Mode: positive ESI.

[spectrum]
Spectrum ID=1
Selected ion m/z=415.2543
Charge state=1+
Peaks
415.255 (100) C18H39O10+ precursor
371.229 (9) C16H35O9+ loss of C2H4O
327.201 (6) C14H31O8+ (piece *OCCOCCOCCOCCOCCOCCOCCO)
309.189 (3) C14H29O7+ (piece *CCOCCOCCOCCOCCOCCOCCO)
283.176 (3) C12H27O7+ (piece *OCCOCCOCCOCCOCCOCCO)
265.165 (5) C12H25O6+ (piece *CCOCCOCCOCCOCCOCCO)
239.151 (3)
221.139 (14) C10H21O5+ (piece *CCOCCOCCOCCOCCO)
178.115 (3)
177.113 (52)
175.097 (3) C8H15O4+
134.090 (6)
133.087 (98)
131.071 (3)
90.063 (3)
89.060 (84) C4H9O2+ (piece *CCOCCO)
87.045 (3)
ID: C18H38O10, seen as [M+H]+. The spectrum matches Nonaethylene glycol, OCCOCCOCCOCCOCCOCCOCCOCCOCCO (MSI level 2). RT = 2.6 min

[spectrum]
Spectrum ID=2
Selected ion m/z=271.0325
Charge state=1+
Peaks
271.032 (48) C9H11N4O2S2+ precursor
157.014 (8)
156.012 (100) C6H6NO2S+ (piece *S(=O)(=O)c1ccc(N)cc1)
116.029 (5)
108.045 (18) C6H6NO+ loss of C3H5N3OS2
92.050 (12) C6H6N+ (piece *c1ccc(N)cc1)
ID: sulfamethizole, C9H10N4O2S2, [M+H]+, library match (level 2). SMILES Cc1nnc(NS(=O)(=O)c2ccc(N)cc2)s1. RT = 2.5 min

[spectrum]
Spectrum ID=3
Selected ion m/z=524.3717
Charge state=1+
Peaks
524.373 (100) C26H55NO7P+ precursor
522.311 (16)
521.311 (40)
506.360 (5) C26H53NO6P+ loss of H2O
341.312 (4)
227.203 (4)
185.078 (4)
184.074 (95)
125.002 (17)
104.107 (22) C5H14NO+
95.086 (2)
86.096 (2)
ID: Level 3: LPC 18:0 | C26H54NO7P | [M+H]+. RT = 6.4 min

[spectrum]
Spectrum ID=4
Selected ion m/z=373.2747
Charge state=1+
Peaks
373.274 (18) C24H37O3+ precursor
371.280 (13)
356.266 (31)
355.263 (100) C24H35O2+ loss of H2O
338.252 (14)
337.259 (24)
319.244 (10)
310.256 (22)
309.257 (38) C23H33+ loss of CH2O2 + H2O
261.184 (14) C17H25O2+ loss of C7H12O
227.141 (11) C16H19O+ loss of C8H18O2
225.165 (14)
215.180 (28) C16H23+ loss of C8H14O3
202.173 (12)
199.147 (17) C15H19+ loss of C9H18O3
185.097 (10) C13H13O+ loss of C11H24O2
173.132 (11) C13H17+
171.117 (14) C13H15+
161.130 (10)
133.103 (13)
93.071 (14)
81.071 (11) C6H9+
ID: Composition C24H37O3+; not identified further. Likely class: Steroids and steroid derivatives. Estimated probability 0.98. RT = 6.6 min

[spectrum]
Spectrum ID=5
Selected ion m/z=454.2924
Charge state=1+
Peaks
454.297 (53) C21H45NO7P+ precursor
452.234 (9)
451.216 (6)
436.283 (21) C21H43NO6P+ loss of H2O
431.201 (5)
419.729 (7)
419.172 (6)
394.224 (5)
393.240 (25) C19H38O6P+ loss of C2H7NO
339.144 (8)
314.284 (20)
313.274 (100) C19H37O3+ loss of C2H8NO4P
282.288 (7)
275.199 (8) C18H27O2+ loss of C3H18NO5P
217.055 (5)
194.029 (5)
185.024 (5)
175.154 (5)
171.138 (7) C10H19O2+
155.011 (13)
142.034 (6)
119.088 (5)
ID: LPE 16:0, C21H44NO7P, [M+H]+; lysophosphatidylethanolamine by its class-specific fragments. RT = 5.8 min

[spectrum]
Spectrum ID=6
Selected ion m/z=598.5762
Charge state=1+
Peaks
598.578 (96) C37H76NO4+ precursor
596.594 (5)
581.570 (8)
580.564 (22) C37H74NO3+ loss of H2O
361.348 (35)
360.347 (100) C21H46NO3+
358.317 (5)
357.322 (19)
357.286 (5)
356.314 (66) C21H42NO3+
343.342 (4)
342.340 (11)
233.178 (7)
194.999 (4)
175.136 (8)
130.084 (4)
118.084 (5)
117.091 (7) C6H13O2+
89.063 (3)
87.043 (12) C4H7O2+
86.059 (9)
81.032 (6)
ID: Ion C37H76NO4+, likely [M+H]+ of C37H75NO4; structure open. Likely class: Fatty Acyls. Estimated probability 0.87. RT = 8.8 min.
Possible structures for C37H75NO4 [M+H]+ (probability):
  CCCCCCCCCCCCCCCCOCC(O)CN(CCO)C(=O)CCCCCCCCCCCCCCC (0.39)
  none of these (0.61)

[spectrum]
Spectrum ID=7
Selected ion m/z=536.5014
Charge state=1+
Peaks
536.506 (20) C34H66NO3+ precursor
534.551 (8)
534.370 (10)
533.496 (8)
520.516 (7)
518.502 (14)
373.135 (7)
355.065 (9)
299.306 (14)
283.284 (28)
282.281 (100)
281.297 (14)
267.197 (8)
267.174 (9)
265.276 (7)
264.269 (33) C18H34N+
251.046 (8)
224.241 (8)
219.209 (8) C16H27+
153.003 (8)
135.124 (12)
87.044 (7) C4H7O2+
ID: Cer 18:1;O2/16:1, C34H65NO3, [M+H]+; ceramide by its class-specific fragments. RT = 9.5 min

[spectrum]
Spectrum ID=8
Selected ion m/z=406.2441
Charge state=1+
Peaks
349.195 (4)
347.186 (2)
331.196 (3)
330.200 (10)
329.196 (43) C17H29O6+ loss of C2H7NO2
327.222 (7)
298.998 (2)
270.178 (4)
269.174 (11) C15H25O4+ loss of C4H11NO4
267.192 (3)
209.152 (10) C13H21O2+ loss of C6H15NO6
205.163 (3)
189.164 (2)
150.135 (8)
149.133 (100) C11H17+
147.117 (3)
133.106 (3)
123.078 (2)
121.104 (13)
107.087 (17)
93.070 (10) C7H9+
79.054 (3)
ID: Ion C19H36NO8+, likely [M+NH4]+ of C19H32O8; structure open. Likely class: Carboxylic acids and derivatives. Estimated probability 0.97. RT = 5.3 min

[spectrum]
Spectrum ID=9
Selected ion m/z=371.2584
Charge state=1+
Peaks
371.259 (69) C24H35O3+ precursor
353.248 (40) C24H33O2+ loss of H2O
348.748 (10)
336.172 (9)
335.242 (13)
326.258 (15) C23H34O+•
325.251 (100) C23H33O+ loss of CH2O2
307.243 (27) C23H31+ loss of CH2O2 + H2O
297.215 (9)
217.155 (10)
199.145 (13)
197.131 (13) C15H17+ loss of C9H18O3
165.127 (12) C11H17O+
160.120 (10)
159.110 (10)
157.104 (13)
147.117 (33) C11H15+
145.107 (11)
133.089 (12)
128.064 (12)
109.099 (11)
95.087 (9)
ID: Composition C24H35O3+; not identified further. Estimated probability 0.99. RT = 5.1 min

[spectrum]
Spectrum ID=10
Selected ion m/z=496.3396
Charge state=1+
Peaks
496.344 (26) C24H51NO7P+ precursor
494.138 (3)
478.333 (5)
475.193 (3)
437.250 (5)
435.234 (4)
420.196 (3)
375.218 (4)
255.151 (4)
241.196 (4)
235.207 (3)
199.171 (4)
191.140 (3)
185.076 (4)
184.074 (100) C12H10NO+
171.139 (22) C10H19O2+
163.115 (5)
131.069 (7) C6H11O3+
125.000 (10) C2H6O4P+
119.086 (5) C9H11+
87.046 (3)
86.094 (5)
ID: Composition C24H51NO7P+; not identified further. Estimated probability 0.99. RT = 5.7 min

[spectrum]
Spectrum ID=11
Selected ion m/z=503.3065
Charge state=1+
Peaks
503.307 (100) C22H47O12+ precursor
459.279 (8)
415.255 (6)
397.244 (2)
371.230 (3)
353.216 (3)
327.203 (2)
309.191 (6)
283.173 (3) C12H27O7+ (piece *OCCOCCOCCOCCOCCOCCO)
265.164 (8) C12H25O6+ (piece *CCOCCOCCOCCOCCOCCO)
222.142 (3)
221.139 (21) C10H21O5+ (piece *CCOCCOCCOCCOCCO)
178.117 (6)
177.113 (61)
175.097 (4) C8H15O4+
134.090 (6)
133.086 (97)
131.070 (4) C6H11O3+
90.063 (3)
89.060 (66) C4H9O2+ (piece *CCOCCO)
87.044 (6) C4H7O2+
ID: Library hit: undecaethylene glycol; C22H46O12; [M+H]+; C(CO)OCCOCCOCCOCCOCCOCCOCCOCCOCCOCCO. (Organic oxygen compounds > Organooxygen compounds). RT = 2.8 min

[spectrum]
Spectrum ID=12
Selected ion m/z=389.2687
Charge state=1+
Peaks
389.268 (19) C24H37O4+ precursor
373.272 (17)
372.261 (35)
371.257 (100) C24H35O3+ loss of H2O
355.260 (12)
354.253 (5)
353.247 (23) C24H33O2+ loss of 2 H2O
335.241 (7)
326.253 (13)
325.254 (41) C23H33O+ loss of CH2O2 + H2O
309.254 (8)
243.140 (5)
229.163 (5)
199.148 (5) C15H19+ loss of C9H18O4
183.118 (5)
173.135 (6)
171.119 (5)
161.135 (8)
149.134 (8)
147.117 (16) C11H15+
145.101 (18) C11H13+
133.102 (8)
ID: Composition C24H37O4+; not identified further. May be an in-source fragment. Estimated probability 1.00. RT = 5.1 min

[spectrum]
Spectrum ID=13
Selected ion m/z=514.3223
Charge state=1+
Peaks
514.326 (35) C23H48NO11+ precursor
511.621 (11)
505.959 (8)
497.301 (22)
480.290 (10)
479.287 (16)
349.182 (10)
303.180 (13)
232.133 (15) C14H18NO2+
221.140 (24) C13H19NO2+•
215.129 (100) C14H17NO+•
199.127 (10)
188.107 (9) C12H14NO+
177.112 (48) C8H17O4+
166.090 (30)
155.100 (17)
144.077 (36)
133.085 (41)
124.081 (27)
102.069 (11)
89.060 (100) C4H9O2+
87.045 (9)
ID: Composition C23H48NO11+; not identified further. Estimated probability 0.95. RT = 3.8 min

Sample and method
Source: Homo sapiens
Mass spectrometer: maXis
Study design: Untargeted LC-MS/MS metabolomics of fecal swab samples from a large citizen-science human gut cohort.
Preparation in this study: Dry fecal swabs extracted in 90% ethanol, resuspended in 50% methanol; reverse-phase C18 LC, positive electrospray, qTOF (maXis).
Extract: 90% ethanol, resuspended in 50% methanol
Clinical group: unhealthy (not otherwise specified)
Material: feces
Study: AmericanGut3K dataset
Repository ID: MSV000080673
